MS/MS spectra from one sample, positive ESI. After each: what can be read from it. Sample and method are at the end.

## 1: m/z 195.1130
69.0338, 32 <C4H5O+ (C6H10N2O lost)>
70.0656, 92 <C4H8N+ (C6H7NO2 lost)>
80.0499, 43 <C5H6N+ (C5H9NO2 lost)>
81.0577, 73
82.0654, 59 <C5H8N+ (C5H7NO2 lost)>
87.0443, 34 <C4H7O2+ (C6H8N2 lost)>
89.0600, 45
93.0575, 48 <C6H7N+•>
94.0655, 69 <C6H8N+ (C4H7NO2 lost)>
95.0733, 31
108.0685, 72 <C6H8N2+•>
109.0763, 161 <C6H9N2+ (C4H6O2 lost)>
110.0967, 99 <C7H12N+ (C3H3NO2 lost)>
111.1000, 130
121.0762, 91 <C7H9N2+ (C3H6O2 lost)>
125.0475, 55 <C6H7NO2+•>
125.0713, 84 <C6H9N2O+ (C4H6O lost)>
139.1233, 38 <C8H15N2+ (C2O2 lost)>
149.1074, 83 <C9H13N2+ (CH2O2 lost)>
177.1024, 129 <C10H13N2O+ (H2O lost)>
177.1391, 50
195.1130, 999 <C10H15N2O2+ precursor>
Result: The ion is C10H15N2O2+. RT 1.6 min. CE 57.

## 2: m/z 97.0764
52.9185, 6
55.9461, 6
56.0501, 161 <C3H6N+ (C2H3N lost)>
69.0453, 25 <C3H5N2+ (C2H4 lost)>
70.0657, 22 <C4H8N+ (HCN lost)>
97.0765, 999 <C5H9N2+ precursor>
Result: The ion is C5H9N2+. Class: Azoles. RT 1.6 min. CE 57.

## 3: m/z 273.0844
55.0297, 32
70.0657, 22
82.0404, 31
94.0403, 36
105.0702, 109
110.0352, 81 <C4H4N3O+ (C6H5N5O lost)>
119.0356, 81 <C5H3N4+ (C5H6N4O2 lost)>
136.0620, 159 <C5H6N5+ (C5H3N3O2 lost)>
137.0460, 999 <C5H5N4O+ (C5H4N4O lost)>
195.0920, 29
Result: The ion is C10H9N8O2+. Class: Imidazopyrimidines. RT 1.7 min. CE 57.

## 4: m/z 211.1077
69.0340, 76 <C4H5O+ (C6H10N2O2 lost)>
70.0657, 83 <C4H8N+ (C6H7NO3 lost)>
72.0811, 46 <C4H10N+ (C6H5NO3 lost)>
80.0501, 73 <C5H6N+ (C5H9NO3 lost)>
84.0447, 53 <C4H6NO+ (C6H9NO2 lost)>
86.0967, 48 <C5H12N+ (C5H3NO3 lost)>
87.0444, 181 <C4H7O2+ (C6H8N2O lost)>
89.0423, 46
95.0605, 23
107.0606, 218 <C6H7N2+ (C4H8O3 lost)>
125.1076, 25
132.0806, 31
141.0656, 39
149.0593, 26
155.0815, 34
175.0865, 260 <C10H11N2O+ (2 H2O lost)>
183.1121, 28
193.0973, 999 <C10H13N2O2+ (H2O lost)>
211.1083, 311 <C10H15N2O3+ precursor>
Result: The ion is C10H15N2O3+. RT 1.6 min. CE 57.

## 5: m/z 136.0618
55.0295, 7 <C2H3N2+ (C3H3N3 lost)>
65.0140, 10 <C3HN2+ (C2H5N3 lost)>
67.0297, 28 <C3H3N2+ (C2H3N3 lost)>
82.0404, 6
92.0248, 60 <C4H2N3+ (CH4N2 lost)>
94.0404, 27 <C4H4N3+ (CH2N2 lost)>
109.0514, 13 <C4H5N4+ (HCN lost)>
119.0355, 172 <C5H3N4+ (NH3 lost)>
136.0619, 999 <C5H6N5+ precursor>
Result: The ion is C5H6N5+. Class: Imidazopyrimidines. RT 1.6 min. CE 57.

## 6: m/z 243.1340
56.0501, 124 <C3H6N+ (C8H13NO4 lost)>
69.0703, 35 <C5H9+ (C6H10N2O4 lost)>
84.0449, 999 <C4H6NO+ (C7H13NO3 lost)>
86.0969, 820 <C5H12N+ (C6H7NO4 lost)>
129.0661, 52 <C5H9N2O2+ (C6H10O2 lost)>
132.1021, 434 <C6H14NO2+ (C5H5NO2 lost)>
141.0661, 21
197.1287, 642 <C10H17N2O2+ (CH2O2 lost)>
225.1231, 37 <C11H17N2O3+ (H2O lost)>
243.1342, 262 <C11H19N2O4+ precursor>
Result: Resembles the [M+H]+ spectrum of Pyroglutamylvaline (CC(C)C(NC(=O)C1CCC(=O)N1)C(=O)O, m/z 229.1183); the precursor differs by +CH2. (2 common, 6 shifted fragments) Formula C11H18N2O4, [M+H]+. Reads as one more CH2 (methylated form or homolog). The formula is firmer than the structure. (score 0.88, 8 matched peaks). RT 1.6 min. CE 57.

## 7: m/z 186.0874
58.0294, 49 <C2H4NO+ (C5H8N2O2 lost)>
70.0659, 23
71.0609, 161 <C3H7N2+ (C4H5NO3 lost)>
72.0450, 23
84.0449, 31
84.0813, 23
99.0557, 822 <C4H7N2O+ (C3H5NO2 lost)>
104.1074, 49
114.0665, 449 <C4H8N3O+ (C3H4O2 lost)>
126.0552, 35
127.0504, 324 <C5H7N2O2+ (C2H5NO lost)>
138.0555, 25
140.1436, 58
168.0782, 21
169.0609, 999 <C7H9N2O3+ (NH3 lost)>
186.0893, 74 <C7H12N3O3+ precursor>
Result: The ion is C7H12N3O3+. RT 1.6 min. CE 57.
Candidates for C7H11N3O3 [M+H]+, with the chance of each: 2-(5-methyl-3,6-dioxopiperazin-2-yl)acetamide, CC1NC(=O)C(CC(N)=O)NC1=O: 30% | something else: 70%

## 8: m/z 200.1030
56.0501, 45 <C3H6N+ (C5H8N2O3 lost)>
70.0656, 31
71.0610, 38
82.0655, 25
84.0449, 463 <C4H6NO+ (C4H8N2O2 lost)>
94.0654, 27
99.0557, 100 <C4H7N2O+ (C4H7NO2 lost)>
110.0604, 91 <C6H8NO+ (C2H6N2O2 lost)>
123.0679, 29
127.0869, 85 <C6H11N2O+ (C2H3NO2 lost)>
136.0759, 110
152.0706, 43
154.1592, 27
155.0816, 644 <C7H11N2O2+ (CH3NO lost)>
182.0817, 35
183.0766, 999 <C8H11N2O3+ (NH3 lost)>
Result: The ion is C8H14N3O3+. Class: Carboxylic acids and derivatives. RT 1.7 min. CE 57.
Candidates for C8H13N3O3 [M+H]+, with the chance of each: 3-[(2S,5S)-5-methyl-3,6-dioxopiperazin-2-yl]propanamide, CC1NC(=O)C(CCC(N)=O)NC1=O: 27% | something else: 73%

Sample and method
MS platform: Thermo Q Exactive HF hybrid Orbitrap
Medium: Brain Heart Infusion
Material: bacterial growth medium
Run type: medium control
Dose: 20 µM
Sample: factor: Telmisartan; sample source: bacterial growth media
Dataset: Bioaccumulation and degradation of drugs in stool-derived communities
